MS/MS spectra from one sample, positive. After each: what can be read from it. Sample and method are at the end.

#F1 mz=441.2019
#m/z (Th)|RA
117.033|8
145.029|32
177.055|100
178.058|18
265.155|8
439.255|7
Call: Formula C24H28N2O6, ion [M+H]+. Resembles Diferuloyl putrescine (COc1cc(C=CC(=O)NCCCCNC(=O)C=Cc2ccc(O)c(OC)c2)ccc1O) but not peak for peak; possibly an isomer. RT 4.1 min.

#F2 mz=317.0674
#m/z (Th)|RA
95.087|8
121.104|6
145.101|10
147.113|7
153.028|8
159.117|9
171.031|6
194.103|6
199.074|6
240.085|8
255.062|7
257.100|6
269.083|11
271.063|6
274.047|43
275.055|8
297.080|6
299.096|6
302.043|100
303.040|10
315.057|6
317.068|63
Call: The ion is C16H13O7+. RT 4.2 min.

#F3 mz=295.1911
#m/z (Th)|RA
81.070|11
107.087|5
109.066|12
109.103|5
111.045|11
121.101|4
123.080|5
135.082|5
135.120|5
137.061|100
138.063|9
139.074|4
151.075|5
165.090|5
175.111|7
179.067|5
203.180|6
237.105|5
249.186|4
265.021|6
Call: Likely formula C17H26O4 ([M+H]+, ion C17H27O4+). RT 6.0 min.

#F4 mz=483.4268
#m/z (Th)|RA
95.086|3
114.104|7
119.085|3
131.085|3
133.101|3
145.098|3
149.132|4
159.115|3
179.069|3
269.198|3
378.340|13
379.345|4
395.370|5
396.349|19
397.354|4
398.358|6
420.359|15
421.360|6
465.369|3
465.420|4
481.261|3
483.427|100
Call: C27H55N4O3+ fits the precursor and fragments; [M+H]+ of C27H54N4O3. Structure not assigned. RT 5.0 min.

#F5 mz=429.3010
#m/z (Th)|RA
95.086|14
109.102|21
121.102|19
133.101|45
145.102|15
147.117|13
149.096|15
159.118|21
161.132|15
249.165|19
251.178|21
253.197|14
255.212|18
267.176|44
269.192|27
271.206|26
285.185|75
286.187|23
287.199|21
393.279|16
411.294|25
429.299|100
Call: The ion is C27H41O4+. RT 6.9 min.
Ranked candidates for C27H40O4 [M+H]+: CC1CCC2(OC1)OC1CC3C4CCC5=CC(=O)CC(O)C5(C)C4CCC3(C)C1C2C, p=0.06; (5alpha,25s)-spirostan-3,6-dione, CC1CCC2(OC1)OC1CC3C4CC(=O)C5CC(=O)CCC5(C)C4CCC3(C)C1C2C, p=0.04; CC1CCC2(OC1)OC1CC3C4C(=O)C=C5CC(O)CCC5(C)C4CCC3(C)C1C2C, p=0.04; none of these, p=0.86

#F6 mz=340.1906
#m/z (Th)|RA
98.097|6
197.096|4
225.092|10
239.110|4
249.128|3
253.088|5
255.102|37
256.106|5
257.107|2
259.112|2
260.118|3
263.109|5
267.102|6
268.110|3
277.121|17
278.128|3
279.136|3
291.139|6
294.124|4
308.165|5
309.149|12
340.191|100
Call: The ion is C21H26NO3+. RT 4.1 min.

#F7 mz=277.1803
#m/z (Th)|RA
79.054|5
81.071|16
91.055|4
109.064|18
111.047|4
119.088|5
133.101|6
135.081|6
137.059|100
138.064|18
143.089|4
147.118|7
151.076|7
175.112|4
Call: The ion is C17H25O3+. RT 6.0 min.

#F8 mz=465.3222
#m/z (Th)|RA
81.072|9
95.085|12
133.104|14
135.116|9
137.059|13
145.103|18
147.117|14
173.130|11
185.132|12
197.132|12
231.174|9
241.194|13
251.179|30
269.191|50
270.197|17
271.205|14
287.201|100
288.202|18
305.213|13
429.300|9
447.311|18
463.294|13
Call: Likely formula C27H44O6 ([M+H]+, ion C27H45O6+). RT 5.1 min.
Ranked candidates for C27H44O6 [M+H]+: atroviolacegenin, CC1C2C(CC3C4CC(O)C5CC(O)C(O)CC5(C)C4CCC32C)OC12CCC(CO)CO2, p=0.10; none of these, p=0.90

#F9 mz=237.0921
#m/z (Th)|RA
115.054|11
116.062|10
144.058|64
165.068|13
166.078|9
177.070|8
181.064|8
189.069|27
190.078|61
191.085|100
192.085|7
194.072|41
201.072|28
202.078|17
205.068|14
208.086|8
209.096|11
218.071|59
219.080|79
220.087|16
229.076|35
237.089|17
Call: The ion is C16H13O2+. RT 4.9 min.

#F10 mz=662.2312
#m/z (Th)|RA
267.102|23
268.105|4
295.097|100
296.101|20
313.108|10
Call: No annotation. RT 3.7 min.

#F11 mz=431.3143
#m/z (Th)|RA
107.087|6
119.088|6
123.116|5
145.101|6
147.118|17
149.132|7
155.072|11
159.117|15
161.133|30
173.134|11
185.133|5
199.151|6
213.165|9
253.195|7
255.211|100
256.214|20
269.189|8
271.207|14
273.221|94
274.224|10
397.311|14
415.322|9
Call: The ion is C27H43O4+. Likely class: Steroids and steroid derivatives. RT 6.6 min.
Ranked candidates for C27H42O4 [M+H]+: C=C1COC2(OC3CC4C5CCC6CC(O)CCC6(C)C5CCC4(C)C3C2C)C(O)C1 (in silico), p=0.11; none of these, p=0.89

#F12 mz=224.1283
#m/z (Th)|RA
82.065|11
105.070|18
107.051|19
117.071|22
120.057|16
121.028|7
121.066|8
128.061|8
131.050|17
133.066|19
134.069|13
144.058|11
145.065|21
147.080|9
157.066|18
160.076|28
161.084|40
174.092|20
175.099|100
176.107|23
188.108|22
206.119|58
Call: The ion is C12H18NO3+. RT 0.4 min.

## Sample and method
Species: Ceratotherium simum simum
Acquired on: maXis
Study design: Untargeted LC-MS/MS metabolomics of rhinoceros fecal extracts from a zoo, collected across many animals and time points. The design includes blanks, pooled QC, spiked QC and standard mixes.
Preparation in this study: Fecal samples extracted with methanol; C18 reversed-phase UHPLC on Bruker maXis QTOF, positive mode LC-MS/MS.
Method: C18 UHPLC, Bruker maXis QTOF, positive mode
Material: feces
Extract: methanol
Data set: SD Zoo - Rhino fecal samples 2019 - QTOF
Keywords: rhino, transition, fecal metabolome
